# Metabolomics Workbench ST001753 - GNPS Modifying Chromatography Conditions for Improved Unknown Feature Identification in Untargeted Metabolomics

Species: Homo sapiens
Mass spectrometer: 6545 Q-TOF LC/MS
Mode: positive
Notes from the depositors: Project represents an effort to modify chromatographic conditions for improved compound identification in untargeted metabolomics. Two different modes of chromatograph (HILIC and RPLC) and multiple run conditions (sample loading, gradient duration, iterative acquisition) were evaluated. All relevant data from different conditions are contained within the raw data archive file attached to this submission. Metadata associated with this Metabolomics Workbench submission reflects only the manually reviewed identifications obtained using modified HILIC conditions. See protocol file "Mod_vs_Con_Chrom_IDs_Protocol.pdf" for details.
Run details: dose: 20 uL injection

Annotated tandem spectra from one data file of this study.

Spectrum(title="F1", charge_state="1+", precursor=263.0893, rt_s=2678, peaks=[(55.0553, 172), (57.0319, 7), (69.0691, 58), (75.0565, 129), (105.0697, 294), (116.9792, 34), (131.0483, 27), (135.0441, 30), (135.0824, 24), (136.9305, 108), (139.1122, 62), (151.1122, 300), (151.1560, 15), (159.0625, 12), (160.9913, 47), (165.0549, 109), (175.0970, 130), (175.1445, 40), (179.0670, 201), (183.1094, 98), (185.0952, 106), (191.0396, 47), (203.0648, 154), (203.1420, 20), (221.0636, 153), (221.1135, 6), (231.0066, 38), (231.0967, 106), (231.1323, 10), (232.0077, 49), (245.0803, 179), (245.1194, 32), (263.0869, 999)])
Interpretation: Unknown.

Spectrum(title="F2", charge_state="1+", precursor=525.1213, rt_s=2679, peaks=[(102.0921, 13), (163.0745, 170), (164.9991, 15), (181.0853, 42, "C10H13O3+"), (185.0960, 63), (191.0148, 21), (223.0955, 33), (235.0407, 237), (236.0416, 19), (237.0197, 40), (241.0302, 19), (241.0804, 164), (251.0349, 29), (285.0184, 15), (285.0701, 740), (286.0723, 32), (349.1249, 17), (350.2319, 96), (375.1021, 28), (377.1189, 74, "C14H12F3N10+"), (391.1278, 13), (419.1310, 37), (421.1094, 276, "C15H12F3N10O2+"), (422.1111, 52), (433.1436, 14), (437.1784, 14), (445.1564, 21), (463.1193, 166, "C17H14F3N10O3+"), (464.1240, 21), (465.0990, 999, "C16H12F3N10O4+"), (466.1006, 129), (481.1278, 33), (487.1525, 24), (493.1647, 13), (507.1089, 196, "C18H14F3N10O5+"), (508.1100, 19)])
Interpretation: Formula only (level 4): ion C18H16F3N10O6+; adduct uncertain.

Spectrum(title="F3", charge_state="1+", precursor=315.1338, rt_s=2683, peaks=[(60.0807, 36), (70.9804, 36), (84.9593, 30), (85.0279, 186, "C4H5O2+"), (122.0591, 28), (134.0594, 41, "C8H8NO+"), (152.0704, 52, "C8H10NO2+"), (172.0740, 32), (199.0852, 60), (199.1235, 31), (210.0903, 210, "C14H12NO+"), (211.0965, 52), (212.0931, 54), (213.1011, 47, "C13H13N2O+"), (214.1094, 39), (223.0416, 30), (224.1072, 112, "C15H14NO+"), (225.0581, 88), (226.1104, 28), (227.1170, 999, "C14H15N2O+"), (228.1203, 71), (238.1071, 23), (240.0910, 40), (241.1324, 82, "C15H17N2O+"), (252.1020, 72, "C16H14NO2+"), (253.1326, 141, "C16H17N2O+"), (254.1040, 52), (255.1118, 781, "C15H15N2O2+"), (256.1138, 35), (259.1435, 62, "C15H19N2O2+"), (269.0479, 59), (269.1274, 487, "C16H17N2O2+"), (270.1118, 110, "C16H16NO3+"), (272.1152, 193, "C15H16N2O3+•"), (287.1380, 246, "C16H19N2O3+"), (297.1223, 77, "C17H17N2O3+")])
Interpretation: Ion C17H19N2O4+, likely [M+H]+ of C17H18N2O4; structure open. Class: Tetrapyrroles and derivatives. (p = 0.95).
Candidates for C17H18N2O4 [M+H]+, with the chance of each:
  C=CC1=C(C)C(=O)NC1=Cc1[nH]c(C=O)c(CCC(=O)O)c1C (0.18)
  C=CC1=C(C)C(=Cc2[nH]c(C=O)c(CCC(=O)O)c2C)NC1=O (0.09)
  something else (0.73)

Spectrum(title="F4", charge_state="1+", precursor=315.1338, rt_s=2685, peaks=[(60.0809, 75, "C3H10N+"), (70.9804, 73), (84.9593, 34), (85.0282, 846, "C4H5O2+"), (134.0602, 30), (136.0740, 29), (144.1016, 35), (152.0705, 31), (155.1430, 70), (172.0751, 25), (173.1548, 26), (199.1216, 30), (210.0913, 188, "C14H12NO+"), (212.0963, 33), (213.1014, 39), (224.1076, 113, "C15H14NO+"), (225.0575, 113), (225.1366, 25), (227.1178, 999, "C14H15N2O+"), (228.1215, 68), (240.0883, 55), (241.1321, 103), (252.1030, 76), (253.0973, 39), (253.1327, 126, "C16H17N2O+"), (254.1060, 28), (255.1124, 793, "C15H15N2O2+"), (256.1160, 59), (257.1757, 49), (259.1433, 67, "C15H19N2O2+"), (269.0486, 70), (269.1278, 677, "C16H17N2O2+"), (270.1137, 89), (272.1156, 293, "C15H16N2O3+•"), (287.1388, 265, "C16H19N2O3+"), (297.1244, 84)])
Interpretation: Ion C17H19N2O4+, likely [M+H]+ of C17H18N2O4; structure open. (p = 0.92).
Candidates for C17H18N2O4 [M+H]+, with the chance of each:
  C=CC1=C(C)C(=O)NC1=Cc1[nH]c(C=O)c(CCC(=O)O)c1C (0.18)
  C=CC1=C(C)C(=Cc2[nH]c(C=O)c(CCC(=O)O)c2C)NC1=O (0.09)
  something else (0.73)

Spectrum(title="F5", charge_state="1+", precursor=195.1015, rt_s=2685, peaks=[(43.0183, 180, "C2H3O+"), (43.0545, 504, "C3H7+"), (53.0390, 63, "C4H5+"), (55.0180, 470, "C3H3O+"), (57.0331, 147, "C3H5O+"), (57.0701, 71, "C4H9+"), (65.0384, 87, "C5H5+"), (67.0541, 74, "C5H7+"), (71.0490, 999, "C4H7O+"), (79.0535, 124, "C6H7+"), (81.0699, 79, "C6H9+"), (91.0537, 188, "C7H7+"), (93.0337, 81, "C6H5O+"), (93.0697, 111, "C7H9+"), (95.0852, 177, "C7H11+"), (105.0690, 109, "C8H9+"), (107.0850, 62, "C8H11+"), (108.0560, 113, "C7H8O+•"), (109.0638, 68, "C7H9O+"), (111.0792, 67), (121.0292, 146, "C7H5O2+"), (121.0644, 100, "C8H9O+"), (123.0447, 205, "C7H7O2+"), (123.0802, 78, "C8H11O+"), (135.0439, 181, "C8H7O2+"), (135.0786, 45), (135.1171, 43), (149.0957, 57, "C10H13O+"), (151.1115, 43, "C10H15O+"), (153.0539, 195, "C8H9O3+"), (163.0753, 379, "C10H11O2+"), (165.0888, 64), (166.0607, 74), (167.0696, 87, "C9H11O3+"), (177.0907, 586, "C11H13O2+"), (195.1008, 308, "C11H15O3+ precursor")])
Interpretation: Composition C11H15O3+; not identified further. (p = 1.00)

Spectrum(title="F6", charge_state="1+", precursor=316.2483, rt_s=2686, peaks=[(57.0699, 10, "C4H9+"), (60.0811, 129, "C3H10N+"), (71.0860, 15, "C5H11+"), (81.0697, 11, "C6H9+"), (85.0285, 999, "C4H5O2+"), (144.1019, 22, "C7H14NO2+"), (155.1425, 36, "C10H19O+"), (257.1744, 55, "C14H25O4+"), (316.2478, 130, "C17H34NO4+ precursor")])
Interpretation: Lipid CAR 10:0 (C17H33NO4, [M+H]+), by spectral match. Branching and the place of the chain on the backbone are not determined. (acylcarnitine)

Spectrum(title="F7", charge_state="1+", precursor=121.0508, rt_s=2699, peaks=[(40.0193, 8), (41.0390, 24), (43.0293, 30), (51.0229, 9), (52.0188, 44, "C3H2N+"), (55.0550, 26), (60.9870, 19), (65.0391, 13), (67.0292, 226, "C3H3N2+"), (67.0535, 25), (77.0385, 49), (79.0542, 45), (81.0699, 13), (90.9939, 7), (91.0530, 26), (93.0332, 11), (93.0690, 12), (94.0400, 626, "C4H4N3+"), (103.0554, 19), (105.0715, 13), (106.0780, 10), (119.0861, 10), (121.0505, 999, "C5H5N4+ precursor")])
Interpretation: Putatively Purine (C5H4N4, [M+H]+): c1ncc2nc[nH]c2n1 Regioisomers cannot be ruled out by MS2. Class: Imidazopyrimidines.

Spectrum(title="F8", charge_state="1+", precursor=121.0508, rt_s=2701, peaks=[(40.0188, 18, "C2H2N+"), (41.0388, 6), (43.0288, 22), (44.9918, 9), (52.0184, 23, "C3H2N+"), (53.9398, 6), (55.0551, 8), (60.9867, 7), (64.9769, 7), (65.0395, 10), (67.0295, 228, "C3H3N2+"), (67.0542, 15), (77.0382, 57), (79.0536, 37), (91.0531, 14), (93.0684, 9), (94.0397, 473, "C4H4N3+"), (121.0503, 999, "C5H5N4+ precursor")])
Interpretation: [M+H]+, C5H4N4, c1ncc2nc[nH]c2n1, Purine [level 2] Stereochemistry is not determined. Belongs to Organoheterocyclic compounds / Imidazopyrimidines.

Spectrum(title="F9", charge_state="1+", precursor=181.0859, rt_s=2707, peaks=[(41.0395, 97, "C3H5+"), (43.0185, 314, "C2H3O+"), (43.0548, 598, "C3H7+"), (55.0545, 74, "C4H7+"), (57.0344, 162, "C3H5O+"), (65.0386, 228, "C5H5+"), (67.0547, 358, "C5H7+"), (71.0493, 999, "C4H7O+"), (77.0383, 179, "C6H5+"), (79.0538, 126, "C6H7+"), (81.0701, 106, "C6H9+"), (91.0538, 153, "C7H7+"), (93.0339, 158, "C6H5O+"), (93.0703, 137, "C7H9+"), (95.0849, 110, "C7H11+"), (97.0649, 66, "C6H9O+"), (107.0502, 52), (107.0860, 92, "C8H11+"), (108.0569, 144, "C7H8O+•"), (109.0273, 48, "C6H5O2+"), (111.0433, 67, "C6H7O2+"), (113.0225, 110, "C5H5O3+"), (121.0279, 440, "C7H5O2+"), (121.0652, 88, "C8H9O+"), (123.0814, 121), (124.0503, 92), (125.0597, 59, "C7H9O2+"), (134.0345, 56), (135.0437, 190, "C8H7O2+"), (135.0805, 121, "C9H11O+"), (139.0391, 650, "C7H7O3+"), (139.0765, 48), (152.0466, 316, "C8H8O3+•"), (153.0555, 162), (163.0751, 293, "C10H11O2+"), (181.0860, 231, "C10H13O3+ precursor")])
Interpretation: Composition C10H13O3+; not identified further. May be an in-source fragment. (p = 1.00)

Spectrum(title="F10", charge_state="1+", precursor=255.2106, rt_s=2712, peaks=[(57.0695, 77, "C4H9+"), (67.0530, 97), (68.9813, 64), (79.0544, 373, "C6H7+"), (81.0697, 479, "C6H9+"), (83.0865, 146), (93.0694, 133, "C7H9+"), (95.0857, 233, "C7H11+"), (104.0605, 68), (105.0698, 386, "C8H9+"), (107.0855, 60, "C8H11+"), (109.1005, 339, "C8H13+"), (117.0706, 79, "C9H9+"), (119.0849, 166, "C9H11+"), (121.0997, 103), (129.0682, 86), (131.0850, 223, "C10H11+"), (133.1003, 189, "C10H13+"), (135.0796, 99), (137.1325, 63, "C10H17+"), (143.0853, 71, "C11H11+"), (144.0918, 58), (145.1018, 360, "C11H13+"), (147.1164, 685, "C11H15+"), (149.1331, 68, "C11H17+"), (159.1163, 999, "C12H15+"), (161.1328, 269, "C12H17+"), (163.0333, 57), (170.0817, 63), (172.1084, 56), (173.1321, 431, "C13H17+"), (187.1460, 67), (212.0961, 80), (213.1613, 120), (227.1792, 98, "C17H23+"), (255.2105, 978, "C19H27+ precursor")])
Interpretation: Composition C19H27+; not identified further. Class: Steroids and steroid derivatives. (p = 1.00).
Candidates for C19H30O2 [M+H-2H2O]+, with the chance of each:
  CC12C=CCC1C1C(O)CC3CC(O)CCC3(C)C1CC2 (0.10)
  something else (0.90)

Spectrum(title="F11", charge_state="1+", precursor=315.1338, rt_s=2717, peaks=[(81.0703, 15), (85.0283, 149, "C4H5O2+"), (94.0653, 15), (106.0656, 22), (110.0605, 18), (134.0593, 15), (136.0742, 18), (152.0703, 69, "C8H10NO2+"), (166.0834, 15), (172.0763, 20), (186.0919, 25), (199.1233, 26), (210.0892, 16), (212.0934, 46), (212.2002, 118), (214.1095, 22), (215.1166, 42, "C13H15N2O+"), (224.1091, 17), (225.0589, 15), (227.1177, 999, "C14H15N2O+"), (228.1211, 45), (240.0901, 22), (241.1338, 47, "C15H17N2O+"), (244.0947, 19), (244.1306, 15), (251.1151, 19), (252.1054, 30), (253.1336, 128, "C16H17N2O+"), (255.1127, 582, "C15H15N2O2+"), (256.1154, 28), (259.1430, 22), (269.1280, 492, "C16H17N2O2+"), (270.1200, 30), (287.1378, 412, "C16H19N2O3+"), (297.1226, 97, "C17H17N2O3+"), (315.1346, 20, "C17H19N2O4+ precursor")])
Interpretation: Ion C17H19N2O4+, likely [M+H]+ of C17H18N2O4; structure open. (p = 0.93).
Candidates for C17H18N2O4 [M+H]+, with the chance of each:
  C=CC1=C(C)C(=O)NC1=Cc1[nH]c(C=O)c(CCC(=O)O)c1C (0.18)
  C=CC1=C(C)C(=Cc2[nH]c(C=O)c(CCC(=O)O)c2C)NC1=O (0.09)
  something else (0.73)

Spectrum(title="F12", charge_state="1+", precursor=315.1338, rt_s=2719, peaks=[(57.0330, 19), (57.0704, 49, "C4H9+"), (60.0817, 42), (79.0531, 19), (85.0283, 256, "C4H5O2+"), (97.0998, 25), (106.0648, 19), (120.0795, 30), (134.0578, 48), (148.0767, 32), (152.0713, 80, "C8H10NO2+"), (167.0832, 19), (186.0908, 41, "C12H12NO+"), (199.1217, 47), (208.1696, 31), (210.0920, 44, "C14H12NO+"), (212.0919, 19), (212.2010, 257), (215.1164, 62), (223.0438, 23), (227.1177, 999, "C14H15N2O+"), (228.1179, 26), (241.1328, 56, "C15H17N2O+"), (251.1172, 43, "C16H15N2O+"), (252.1013, 20), (253.1312, 118), (255.1124, 590, "C15H15N2O2+"), (256.1172, 47), (259.1428, 36), (269.1283, 597, "C16H17N2O2+"), (270.1112, 26), (270.1288, 38), (287.1379, 360, "C16H19N2O3+"), (288.1407, 39), (297.1227, 119, "C17H17N2O3+"), (315.1341, 56, "C17H19N2O4+ precursor")])
Interpretation: Ion C17H19N2O4+, likely [M+H]+ of C17H18N2O4; structure open. (p = 0.91).
Candidates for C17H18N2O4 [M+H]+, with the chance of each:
  C=CC1=C(C)C(=O)NC1=Cc1[nH]c(C=O)c(CCC(=O)O)c1C (0.18)
  C=CC1=C(C)C(=Cc2[nH]c(C=O)c(CCC(=O)O)c2C)NC1=O (0.09)
  something else (0.73)
